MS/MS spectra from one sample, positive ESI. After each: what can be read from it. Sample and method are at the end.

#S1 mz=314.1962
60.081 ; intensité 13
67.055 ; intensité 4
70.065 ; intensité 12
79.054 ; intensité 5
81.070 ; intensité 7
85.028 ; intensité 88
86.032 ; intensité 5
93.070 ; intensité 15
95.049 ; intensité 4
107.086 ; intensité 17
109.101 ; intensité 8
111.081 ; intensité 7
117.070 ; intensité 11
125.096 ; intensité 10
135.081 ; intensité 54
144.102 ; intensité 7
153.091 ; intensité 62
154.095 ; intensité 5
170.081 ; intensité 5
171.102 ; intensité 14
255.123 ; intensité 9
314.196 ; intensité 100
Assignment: acylcarnitine; CAR 9:2;O; C16H27NO5; [M+H]+. tR 2.3 min.
Fragment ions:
314.196 = C16H28NO5+ (precursor)
255.123 = C13H19O5+ loss of C3H9N
171.102 = C9H15O3+ loss of C7H13NO2
170.081 = C8H12NO3+ loss of C8H16O2
153.091 = C9H13O2+ loss of C7H15NO3
144.102 = C7H14NO2+ loss of C9H14O3
135.081 = C9H11O+ loss of C7H17NO4
125.096 = C8H13O+ loss of C8H15NO4
117.070 = C9H9+ loss of C7H19NO5
111.081 = C7H11O+
109.101 = C8H13+
107.086 = C8H11+
95.049 = C6H7O+
93.070 = C7H9+
85.028 = C4H5O2+
81.070 = C6H9+
79.054 = C6H7+
70.065 = C4H8N+
67.055 = C5H7+
60.081 = C3H10N+

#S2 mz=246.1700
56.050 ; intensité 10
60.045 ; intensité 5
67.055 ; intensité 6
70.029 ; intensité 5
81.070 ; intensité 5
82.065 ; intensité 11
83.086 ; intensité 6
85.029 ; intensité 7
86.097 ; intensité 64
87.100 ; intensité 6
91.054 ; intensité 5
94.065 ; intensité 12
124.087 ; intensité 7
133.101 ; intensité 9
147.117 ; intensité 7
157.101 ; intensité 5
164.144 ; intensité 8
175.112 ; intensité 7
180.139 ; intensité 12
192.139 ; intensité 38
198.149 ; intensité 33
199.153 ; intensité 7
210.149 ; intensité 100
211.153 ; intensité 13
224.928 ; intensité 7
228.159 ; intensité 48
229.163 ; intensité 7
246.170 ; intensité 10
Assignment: The ion is C12H24NO4+. tR 2.3 min.
Fragment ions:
246.170 = C12H24NO4+ (precursor)
228.159 = C12H22NO3+ loss of H2O
210.149 = C12H20NO2+ loss of 2 H2O
198.149 = C11H20NO2+ loss of CH4O2
192.139 = C12H18NO+ loss of 3 H2O
180.139 = C11H18NO+ loss of CH6O3
175.112 = C12H15O+ loss of H9NO3
164.144 = C11H18N+ loss of CH6O4
157.101 = C12H13+ loss of H11NO4
147.117 = C11H15+ loss of CH9NO4
133.101 = C10H13+ loss of C2H11NO4
94.065 = C6H8N+ loss of C6H16O4
91.054 = C7H7+ loss of C5H17NO4
86.097 = C5H12N+ loss of C7H12O4
85.029 = C4H5O2+ loss of C8H19NO2
83.086 = C6H11+ loss of C6H13NO4
82.065 = C5H8N+ loss of C7H16O4
81.070 = C6H9+ loss of C6H15NO4
70.029 = C3H4NO+ loss of C9H20O3
67.055 = C5H7+ loss of C7H17NO4
60.045 = C2H6NO+ loss of C10H18O3
56.050 = C3H6N+ loss of C9H18O4

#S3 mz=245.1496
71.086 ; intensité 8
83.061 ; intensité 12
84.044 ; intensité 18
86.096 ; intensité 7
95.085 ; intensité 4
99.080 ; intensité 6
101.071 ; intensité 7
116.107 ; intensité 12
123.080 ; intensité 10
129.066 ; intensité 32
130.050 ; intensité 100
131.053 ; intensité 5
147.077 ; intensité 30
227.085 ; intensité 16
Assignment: Level 2: C11H20N2O4 | [M+H]+ | CCCCCC(=O)NC(CCC(N)=O)C(=O)O. tR 2.4 min.
Fragment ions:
147.077 = C5H11N2O3+ (*NC(CCC(N)=O)C(=O)O)
130.050 = C5H8NO3+ (*C(CCC(N)=O)C(=O)O)
129.066 = C5H9N2O2+ loss of C6H12O2
116.107 = C6H14NO+ (*NC(=O)CCCCC)
101.071 = C4H9N2O+ loss of C7H12O3
99.080 = C6H11O+ (*C(=O)CCCCC)
84.044 = C4H6NO+ loss of C7H15NO3
83.061 = C4H7N2+ loss of C7H14O4
71.086 = C5H11+ (*CCCCC)

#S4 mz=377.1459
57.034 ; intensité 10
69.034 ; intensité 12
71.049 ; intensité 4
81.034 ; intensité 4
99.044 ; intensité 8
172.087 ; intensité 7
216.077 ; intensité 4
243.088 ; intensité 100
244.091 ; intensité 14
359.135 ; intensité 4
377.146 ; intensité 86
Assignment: [M+H]+, C17H20N4O6, Cc1cc2nc3c(O)nc(=O)nc-3n(CC(O)C(O)C(O)CO)c2cc1C, Riboflavin [level 2] Regioisomers cannot be ruled out by MS2. tR 2.4 min.
Fragment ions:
377.146 = C17H21N4O6+ (precursor)
359.135 = C17H19N4O5+ loss of H2O
243.088 = C12H11N4O2+ (*n1c2nc(=O)nc(O)c-2nc2cc(C)c(C)cc21)
216.077 = C11H10N3O2+ loss of C6H11NO4
172.087 = C10H10N3+
99.044 = C5H7O2+
81.034 = C5H5O+
71.049 = C4H7O+
69.034 = C4H5O+
57.034 = C3H5O+

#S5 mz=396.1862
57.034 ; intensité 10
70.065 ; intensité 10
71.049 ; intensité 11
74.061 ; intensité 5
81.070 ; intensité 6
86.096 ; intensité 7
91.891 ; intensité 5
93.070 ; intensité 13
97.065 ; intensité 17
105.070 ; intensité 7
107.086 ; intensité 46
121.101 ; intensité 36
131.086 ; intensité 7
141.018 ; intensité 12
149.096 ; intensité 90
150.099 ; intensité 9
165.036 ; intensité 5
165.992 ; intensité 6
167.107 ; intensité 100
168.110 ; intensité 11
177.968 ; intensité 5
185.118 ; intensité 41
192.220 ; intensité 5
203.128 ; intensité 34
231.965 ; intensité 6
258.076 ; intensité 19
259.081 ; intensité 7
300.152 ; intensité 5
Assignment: Ion C16H30NO10+, likely [M+NH4]+ of C16H26O10; structure open. tR 2.5 min.
Fragment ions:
203.128 = C10H19O4+ loss of C6H11NO6
185.118 = C10H17O3+
167.107 = C10H15O2+
149.096 = C10H13O+
141.018 = C6H5O4+
131.086 = C10H11+
121.101 = C9H13+
107.086 = C8H11+
105.070 = C8H9+
97.065 = C6H9O+
93.070 = C7H9+
81.070 = C6H9+
71.049 = C4H7O+
57.034 = C3H5O+

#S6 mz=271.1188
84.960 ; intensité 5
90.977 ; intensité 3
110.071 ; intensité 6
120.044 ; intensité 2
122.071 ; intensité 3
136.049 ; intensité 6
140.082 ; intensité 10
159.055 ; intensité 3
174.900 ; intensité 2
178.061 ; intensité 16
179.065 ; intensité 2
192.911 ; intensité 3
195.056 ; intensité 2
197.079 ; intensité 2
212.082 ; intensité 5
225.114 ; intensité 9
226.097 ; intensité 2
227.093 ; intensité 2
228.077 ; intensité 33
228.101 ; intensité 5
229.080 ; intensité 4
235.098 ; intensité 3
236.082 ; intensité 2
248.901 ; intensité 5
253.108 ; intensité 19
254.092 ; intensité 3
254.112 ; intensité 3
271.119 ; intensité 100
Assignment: Ion formula probably C14H15N4O2+. tR 2.5 min.
Fragment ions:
271.119 = C14H15N4O2+ (precursor)
254.092 = C14H12N3O2+ loss of NH3
253.108 = C14H13N4O+ loss of H2O
236.082 = C14H10N3O+ loss of H2O + NH3
235.098 = C14H11N4+ loss of 2 H2O
228.101 = C12H12N4O+•
228.077 = C12H10N3O2+ loss of C2H5N
227.093 = C12H11N4O+ loss of C2H4O
226.097 = C13H12N3O+ loss of CH3NO
225.114 = C13H13N4+ loss of CH2O2
212.082 = C12H10N3O+ loss of C2H5NO
195.056 = C12H7N2O+ loss of C2H8N2O
178.061 = C8H8N3O2+ loss of C6H7N
159.055 = C9H7N2O+ loss of C5H8N2O
140.082 = C6H10N3O+ loss of C8H5NO
122.071 = C6H8N3+ loss of C8H7NO2
120.044 = C7H6NO+ loss of C7H9N3O
110.071 = C5H8N3+ loss of C9H7NO2

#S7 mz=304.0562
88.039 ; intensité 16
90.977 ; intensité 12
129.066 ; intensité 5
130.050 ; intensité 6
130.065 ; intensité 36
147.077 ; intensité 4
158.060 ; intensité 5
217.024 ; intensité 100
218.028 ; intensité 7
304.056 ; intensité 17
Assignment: C13H10N3O6+ fits the precursor and fragments; [M+H]+ of C13H9N3O6. Structure not assigned. tR 2.5 min.
Fragment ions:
304.056 = C13H10N3O6+ (precursor)
158.060 = C10H8NO+ loss of C3H2N2O5
130.065 = C9H8N+ loss of C4H2N2O6

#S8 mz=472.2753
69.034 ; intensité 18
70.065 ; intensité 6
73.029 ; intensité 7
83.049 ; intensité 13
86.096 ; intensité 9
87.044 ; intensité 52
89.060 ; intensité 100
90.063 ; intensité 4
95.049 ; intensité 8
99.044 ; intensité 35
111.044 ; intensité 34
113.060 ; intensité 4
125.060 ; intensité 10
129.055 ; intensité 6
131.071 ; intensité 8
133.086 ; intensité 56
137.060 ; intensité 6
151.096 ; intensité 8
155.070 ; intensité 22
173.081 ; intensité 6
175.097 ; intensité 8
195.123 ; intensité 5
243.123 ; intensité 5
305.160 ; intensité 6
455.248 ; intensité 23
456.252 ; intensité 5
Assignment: The ion is C20H42NO11+. tR 2.5 min.
Fragment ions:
455.248 = C20H39O11+ loss of NH3
243.123 = C12H19O5+
195.123 = C8H19O5+
175.097 = C8H15O4+
173.081 = C8H13O4+
155.070 = C8H11O3+
151.096 = C6H15O4+
137.060 = C8H9O2+
133.086 = C6H13O3+
131.071 = C6H11O3+
129.055 = C6H9O3+
125.060 = C7H9O2+
113.060 = C6H9O2+
111.044 = C6H7O2+
99.044 = C5H7O2+
95.049 = C6H7O+
89.060 = C4H9O2+
87.044 = C4H7O2+
83.049 = C5H7O+
73.029 = C3H5O2+
69.034 = C4H5O+

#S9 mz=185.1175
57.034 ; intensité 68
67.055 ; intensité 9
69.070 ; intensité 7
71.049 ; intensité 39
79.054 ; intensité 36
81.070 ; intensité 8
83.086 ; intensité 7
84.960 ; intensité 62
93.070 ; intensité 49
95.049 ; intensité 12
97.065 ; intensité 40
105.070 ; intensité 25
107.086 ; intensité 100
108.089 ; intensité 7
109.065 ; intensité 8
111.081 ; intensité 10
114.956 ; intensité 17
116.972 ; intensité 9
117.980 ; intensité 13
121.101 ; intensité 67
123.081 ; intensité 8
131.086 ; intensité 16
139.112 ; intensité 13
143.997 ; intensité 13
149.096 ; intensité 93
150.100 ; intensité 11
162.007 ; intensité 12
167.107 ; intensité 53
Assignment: The ion is C10H17O3+. May be an in-source fragment of S5. tR 2.5 min.
Fragment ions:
167.107 = C10H15O2+ loss of H2O
149.096 = C10H13O+ loss of 2 H2O
139.112 = C9H15O+ loss of CH2O2
131.086 = C10H11+ loss of 3 H2O
123.081 = C8H11O+ loss of C2H6O2
121.101 = C9H13+ loss of CH2O2 + H2O
111.081 = C7H11O+ loss of C3H6O2
109.065 = C7H9O+ loss of C3H8O2
107.086 = C8H11+ loss of C2H6O3
105.070 = C8H9+ loss of C2H8O3
97.065 = C6H9O+ loss of C4H8O2
95.049 = C6H7O+ loss of C4H10O2
93.070 = C7H9+ loss of C3H8O3
83.086 = C6H11+ loss of C4H6O3
81.070 = C6H9+ loss of C4H8O3
79.054 = C6H7+ loss of C4H10O3
71.049 = C4H7O+ loss of C6H10O2
69.070 = C5H9+ loss of C5H8O3
67.055 = C5H7+ loss of C5H10O3
57.034 = C3H5O+ loss of C7H12O2

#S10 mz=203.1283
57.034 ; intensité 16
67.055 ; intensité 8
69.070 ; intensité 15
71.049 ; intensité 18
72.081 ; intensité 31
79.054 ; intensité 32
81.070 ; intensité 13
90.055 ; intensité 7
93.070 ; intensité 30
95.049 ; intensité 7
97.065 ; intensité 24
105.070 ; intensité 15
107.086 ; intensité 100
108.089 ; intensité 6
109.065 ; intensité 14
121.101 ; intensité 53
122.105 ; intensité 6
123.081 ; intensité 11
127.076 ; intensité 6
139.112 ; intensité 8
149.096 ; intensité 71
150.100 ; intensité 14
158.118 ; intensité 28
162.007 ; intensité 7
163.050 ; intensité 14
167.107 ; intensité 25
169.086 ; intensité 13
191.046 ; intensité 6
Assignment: Ion C10H19O4+, likely [M+H]+ of C10H18O4; structure open. tR 2.5 min.
Fragment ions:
169.086 = C9H13O3+ loss of CH6O
167.107 = C10H15O2+ loss of 2 H2O
149.096 = C10H13O+ loss of 3 H2O
139.112 = C9H15O+ loss of CH2O2 + H2O
127.076 = C7H11O2+ loss of C3H8O2
123.081 = C8H11O+ loss of C2H8O3
121.101 = C9H13+ loss of CH6O4
109.065 = C7H9O+ loss of C3H10O3
107.086 = C8H11+ loss of C2H8O4
105.070 = C8H9+ loss of C2H10O4
97.065 = C6H9O+ loss of C4H10O3
95.049 = C6H7O+ loss of C4H12O3
93.070 = C7H9+ loss of C3H10O4
81.070 = C6H9+ loss of C4H10O4
79.054 = C6H7+ loss of C4H12O4
71.049 = C4H7O+ loss of C6H12O3
69.070 = C5H9+ loss of C5H10O4
67.055 = C5H7+ loss of C5H12O4
57.034 = C3H5O+ loss of C7H14O3

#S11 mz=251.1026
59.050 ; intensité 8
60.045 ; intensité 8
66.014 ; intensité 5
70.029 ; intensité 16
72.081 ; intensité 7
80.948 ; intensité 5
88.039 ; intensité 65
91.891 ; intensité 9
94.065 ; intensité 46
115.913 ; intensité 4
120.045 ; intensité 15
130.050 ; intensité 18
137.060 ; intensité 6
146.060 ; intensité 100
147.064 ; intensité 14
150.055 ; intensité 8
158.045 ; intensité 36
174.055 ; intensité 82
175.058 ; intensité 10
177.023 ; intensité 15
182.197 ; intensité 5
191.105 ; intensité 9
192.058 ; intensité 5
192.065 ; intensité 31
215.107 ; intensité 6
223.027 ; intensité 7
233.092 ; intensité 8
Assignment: Level 3: C12H14N2O4 | [M+H]+ | CC(=O)NC(CC(=O)c1ccccc1N)C(=O)O or isomer. tR 2.5 min.
Fragment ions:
233.092 = C12H13N2O3+ loss of H2O
192.065 = C10H10NO3+ loss of C2H5NO
174.055 = C10H8NO2+ loss of C2H7NO2
158.045 = C6H8NO4+ loss of C6H7N
150.055 = C8H8NO2+ loss of C4H7NO2
146.060 = C9H8NO+ loss of C3H7NO3
130.050 = C5H8NO3+ loss of C7H7NO
120.045 = C7H6NO+ loss of C5H9NO3
94.065 = C6H8N+ loss of C6H7NO4
88.039 = C3H6NO2+ loss of C9H9NO2
70.029 = C3H4NO+ loss of C9H11NO3
60.045 = C2H6NO+ loss of C10H9NO3

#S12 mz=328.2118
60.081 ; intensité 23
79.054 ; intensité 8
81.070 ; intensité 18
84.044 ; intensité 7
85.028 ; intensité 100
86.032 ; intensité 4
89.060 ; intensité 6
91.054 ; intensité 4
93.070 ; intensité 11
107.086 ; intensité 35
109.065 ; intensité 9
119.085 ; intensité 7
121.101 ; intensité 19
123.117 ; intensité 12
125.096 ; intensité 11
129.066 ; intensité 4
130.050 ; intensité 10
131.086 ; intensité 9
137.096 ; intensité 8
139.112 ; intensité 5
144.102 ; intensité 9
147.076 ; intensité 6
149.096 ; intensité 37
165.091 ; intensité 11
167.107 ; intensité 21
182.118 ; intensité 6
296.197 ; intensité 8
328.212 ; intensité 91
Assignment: Lipid: CAR 10:2;O (C17H29NO5, [M+H]+). Only the carbons, unsaturation and extra oxygens of the chain are known. tR 2.6 min.
Fragment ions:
328.212 = C17H30NO5+ (precursor)
182.118 = C10H16NO2+ loss of C7H14O3
167.107 = C10H15O2+ loss of C7H15NO3
165.091 = C10H13O2+ loss of C7H17NO3
149.096 = C10H13O+ loss of C7H17NO4
144.102 = C7H14NO2+ loss of C10H16O3
139.112 = C9H15O+ loss of C8H15NO4
137.096 = C9H13O+ loss of C8H17NO4
131.086 = C10H11+ loss of C7H19NO5
130.050 = C5H8NO3+ loss of C12H22O2
125.096 = C8H13O+
123.117 = C9H15+
121.101 = C9H13+
119.085 = C9H11+
109.065 = C7H9O+
107.086 = C8H11+
93.070 = C7H9+
91.054 = C7H7+
85.028 = C4H5O2+
84.044 = C4H6NO+
81.070 = C6H9+
79.054 = C6H7+
60.081 = C3H10N+

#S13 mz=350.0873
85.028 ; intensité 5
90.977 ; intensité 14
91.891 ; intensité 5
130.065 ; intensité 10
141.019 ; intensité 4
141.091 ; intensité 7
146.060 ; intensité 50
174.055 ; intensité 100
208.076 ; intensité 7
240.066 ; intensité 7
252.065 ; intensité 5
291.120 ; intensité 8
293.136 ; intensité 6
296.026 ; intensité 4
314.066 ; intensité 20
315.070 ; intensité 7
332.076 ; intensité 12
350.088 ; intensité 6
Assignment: Ion C16H16NO8+, likely [M+H]+ of C16H15NO8; structure open. tR 2.6 min.
Fragment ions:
350.088 = C16H16NO8+ (precursor)
332.076 = C16H14NO7+ loss of H2O
314.066 = C16H12NO6+ loss of 2 H2O
252.065 = C15H10NO3+ loss of CH6O5
240.066 = C14H10NO3+ loss of C2H6O5
208.076 = C14H10NO+ loss of C2H6O7
174.055 = C10H8NO2+ loss of C6H8O6
146.060 = C9H8NO+
141.019 = C6H5O4+
130.065 = C9H8N+
85.028 = C4H5O2+

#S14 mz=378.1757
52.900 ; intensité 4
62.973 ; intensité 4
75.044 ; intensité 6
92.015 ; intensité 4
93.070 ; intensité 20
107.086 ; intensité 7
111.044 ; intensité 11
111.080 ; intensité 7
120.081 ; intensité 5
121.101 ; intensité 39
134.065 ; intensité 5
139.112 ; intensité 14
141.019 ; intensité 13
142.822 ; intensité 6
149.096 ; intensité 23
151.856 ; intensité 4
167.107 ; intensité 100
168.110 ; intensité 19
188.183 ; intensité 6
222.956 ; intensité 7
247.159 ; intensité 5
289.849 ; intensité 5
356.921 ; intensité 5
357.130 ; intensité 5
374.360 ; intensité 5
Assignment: Ion C16H28NO9+, likely [M+NH4]+ of C16H24O9; structure open. tR 2.6 min.
Fragment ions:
167.107 = C10H15O2+
149.096 = C10H13O+
141.019 = C6H5O4+
139.112 = C9H15O+
121.101 = C9H13+
111.080 = C7H11O+
111.044 = C6H7O2+
107.086 = C8H11+
93.070 = C7H9+
75.044 = C3H7O2+

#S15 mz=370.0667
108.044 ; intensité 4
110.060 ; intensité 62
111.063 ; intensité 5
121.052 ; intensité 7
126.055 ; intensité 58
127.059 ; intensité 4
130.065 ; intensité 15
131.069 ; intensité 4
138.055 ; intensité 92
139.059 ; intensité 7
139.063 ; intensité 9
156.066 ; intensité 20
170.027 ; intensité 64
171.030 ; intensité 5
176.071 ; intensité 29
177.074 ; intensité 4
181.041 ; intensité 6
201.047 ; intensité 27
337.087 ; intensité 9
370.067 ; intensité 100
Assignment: Ion C15H14F2N3O4S+, likely [M+H]+ of C15H13F2N3O4S; structure open. Class: Benzimidazoles. tR 2.7 min.
Fragment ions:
370.067 = C15H14F2N3O4S+ (precursor)
176.071 = C10H10NO2+ loss of C5H4F2N2O2S
138.055 = C7H8NO2+
126.055 = C6H8NO2+
110.060 = C6H8NO+
108.044 = C6H6NO+
Ranked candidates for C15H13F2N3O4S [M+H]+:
COc1c(CS(=O)c2nc3ccc(OC(F)F)cc3[nH]2)[nH]ccc1=O, p=30%
COc1c(CSc2nc3cc(O)c(OC(F)F)cc3[nH]2)[nH]ccc1=O (in silico), p=3%
other, p=67%

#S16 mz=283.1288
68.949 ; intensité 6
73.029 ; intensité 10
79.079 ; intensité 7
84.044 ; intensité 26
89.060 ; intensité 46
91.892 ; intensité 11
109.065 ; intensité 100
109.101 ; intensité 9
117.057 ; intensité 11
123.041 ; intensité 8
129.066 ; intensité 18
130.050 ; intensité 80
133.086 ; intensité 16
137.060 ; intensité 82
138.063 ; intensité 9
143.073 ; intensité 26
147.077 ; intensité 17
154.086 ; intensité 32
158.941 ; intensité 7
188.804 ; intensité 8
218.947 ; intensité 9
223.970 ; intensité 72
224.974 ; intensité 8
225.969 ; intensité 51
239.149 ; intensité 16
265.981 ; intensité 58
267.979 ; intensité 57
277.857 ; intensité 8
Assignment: The ion is C13H19N2O5+. Another ion of the same compound would help confirm this. tR 2.7 min.
Fragment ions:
154.086 = C8H12NO2+ loss of C5H7NO3
147.077 = C5H11N2O3+ loss of C8H8O2
143.073 = C10H9N+•
137.060 = C8H9O2+ loss of C5H10N2O3
133.086 = C6H13O3+ loss of C7H6N2O2
130.050 = C5H8NO3+ loss of C8H11NO2
129.066 = C5H9N2O2+ loss of C8H10O3
117.057 = C8H7N+•
109.101 = C8H13+ loss of C5H6N2O5
109.065 = C7H9O+ loss of C6H10N2O4
89.060 = C4H9O2+ loss of C9H10N2O3
84.044 = C4H6NO+ loss of C9H13NO4
73.029 = C3H5O2+

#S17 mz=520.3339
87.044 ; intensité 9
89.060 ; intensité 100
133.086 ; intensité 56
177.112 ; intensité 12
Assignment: [M+NH4]+ of undecaethylene glycol (C22H46O12); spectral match. C(COCCOCCOCCOCCOCCOCCOCCO)OCCOCCOCCO. tR 2.7 min.
Fragment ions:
177.112 = C8H17O4+ (*CCOCCOCCOCCO)
133.086 = C6H13O3+ (*CCOCCOCCO)
89.060 = C4H9O2+ (*CCOCCO)
87.044 = C4H7O2+

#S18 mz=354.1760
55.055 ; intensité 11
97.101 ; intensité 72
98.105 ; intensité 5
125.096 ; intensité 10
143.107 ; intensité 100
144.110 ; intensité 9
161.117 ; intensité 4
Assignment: Ion C14H28NO9+, likely [M+NH4]+ of C14H24O9; structure open. tR 2.7 min.
Fragment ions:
161.117 = C8H17O3+ loss of C6H11NO6
143.107 = C8H15O2+
125.096 = C8H13O+
97.101 = C7H13+
55.055 = C4H7+

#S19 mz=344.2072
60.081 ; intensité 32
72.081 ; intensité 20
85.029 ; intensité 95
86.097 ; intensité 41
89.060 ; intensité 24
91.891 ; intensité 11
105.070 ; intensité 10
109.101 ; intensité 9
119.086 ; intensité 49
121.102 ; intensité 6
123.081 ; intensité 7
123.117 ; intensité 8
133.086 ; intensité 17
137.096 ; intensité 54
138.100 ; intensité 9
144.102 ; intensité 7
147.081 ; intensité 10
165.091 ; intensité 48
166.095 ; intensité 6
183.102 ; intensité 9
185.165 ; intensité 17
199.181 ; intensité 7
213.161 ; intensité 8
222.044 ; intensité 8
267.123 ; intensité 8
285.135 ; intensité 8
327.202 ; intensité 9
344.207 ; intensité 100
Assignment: Level 3: CAR 10:2;O2 | C17H29NO6 | [M+H]+. tR 2.7 min.
Fragment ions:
344.207 = C17H30NO6+ (precursor)
267.123 = C14H19O5+ loss of C3H11NO
183.102 = C10H15O3+ loss of C7H15NO3
165.091 = C10H13O2+ loss of C7H17NO4
147.081 = C10H11O+ loss of C7H19NO5
144.102 = C7H14NO2+
137.096 = C9H13O+
133.086 = C6H13O3+
123.117 = C9H15+
123.081 = C8H11O+
121.102 = C9H13+
119.086 = C9H11+
109.101 = C8H13+
105.070 = C8H9+
89.060 = C4H9O2+
86.097 = C5H12N+
85.029 = C4H5O2+
72.081 = C4H10N+
60.081 = C3H10N+

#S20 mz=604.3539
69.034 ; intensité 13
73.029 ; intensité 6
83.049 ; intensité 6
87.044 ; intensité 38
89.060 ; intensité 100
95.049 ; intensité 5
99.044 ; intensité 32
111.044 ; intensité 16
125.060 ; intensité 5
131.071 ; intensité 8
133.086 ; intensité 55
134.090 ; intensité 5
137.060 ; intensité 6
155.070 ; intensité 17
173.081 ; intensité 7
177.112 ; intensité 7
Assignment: Ion C26H54NO14+, likely [M+NH4]+ of C26H50O14; structure open. tR 2.7 min.
Fragment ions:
177.112 = C8H17O4+
173.081 = C8H13O4+
155.070 = C8H11O3+
137.060 = C8H9O2+
133.086 = C6H13O3+
131.071 = C6H11O3+
125.060 = C7H9O2+
111.044 = C6H7O2+
99.044 = C5H7O2+
95.049 = C6H7O+
89.060 = C4H9O2+
87.044 = C4H7O2+
83.049 = C5H7O+
73.029 = C3H5O2+
69.034 = C4H5O+

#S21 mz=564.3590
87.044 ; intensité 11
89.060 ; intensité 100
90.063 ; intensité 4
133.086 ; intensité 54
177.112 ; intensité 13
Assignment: [M+NH4]+ of dodecaethylene glycol (C24H50O13); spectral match. OCCOCCOCCOCCOCCOCCOCCOCCOCCOCCOCCOCCO. tR 2.7 min.
Fragment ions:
177.112 = C8H17O4+ (*CCOCCOCCOCCO)
133.086 = C6H13O3+ (*CCOCCOCCO)
89.060 = C4H9O2+ (*CCOCCO)
87.044 = C4H7O2+

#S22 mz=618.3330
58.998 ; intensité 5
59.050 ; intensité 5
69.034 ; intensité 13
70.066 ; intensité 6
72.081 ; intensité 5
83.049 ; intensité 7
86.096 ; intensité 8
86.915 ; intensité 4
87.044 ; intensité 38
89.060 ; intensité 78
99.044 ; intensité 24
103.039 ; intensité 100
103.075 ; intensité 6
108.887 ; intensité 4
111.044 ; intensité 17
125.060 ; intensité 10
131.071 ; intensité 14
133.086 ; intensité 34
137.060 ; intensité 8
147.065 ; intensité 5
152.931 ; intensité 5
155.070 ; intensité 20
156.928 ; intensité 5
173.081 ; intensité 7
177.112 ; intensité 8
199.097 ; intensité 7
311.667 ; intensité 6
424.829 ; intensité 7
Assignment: Ion C26H52NO15+, likely [M+NH4]+ of C26H48O15; structure open. tR 2.8 min.
Fragment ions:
199.097 = C10H15O4+
177.112 = C8H17O4+
173.081 = C8H13O4+
155.070 = C8H11O3+
147.065 = C6H11O4+
137.060 = C8H9O2+
133.086 = C6H13O3+
131.071 = C6H11O3+
125.060 = C7H9O2+
111.044 = C6H7O2+
103.075 = C5H11O2+
103.039 = C4H7O3+
99.044 = C5H7O2+
89.060 = C4H9O2+
87.044 = C4H7O2+
83.049 = C5H7O+
69.034 = C4H5O+
59.050 = C3H7O+

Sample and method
Source: Homo sapiens
Mass spectrometer: Q Exactive
Study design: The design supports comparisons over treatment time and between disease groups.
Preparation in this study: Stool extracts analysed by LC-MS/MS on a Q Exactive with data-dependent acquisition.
Sample metadata: material: feces; time: week 2; clinical group: Crohn's disease
Study: Untargeted Metabolomics Samples UCSD
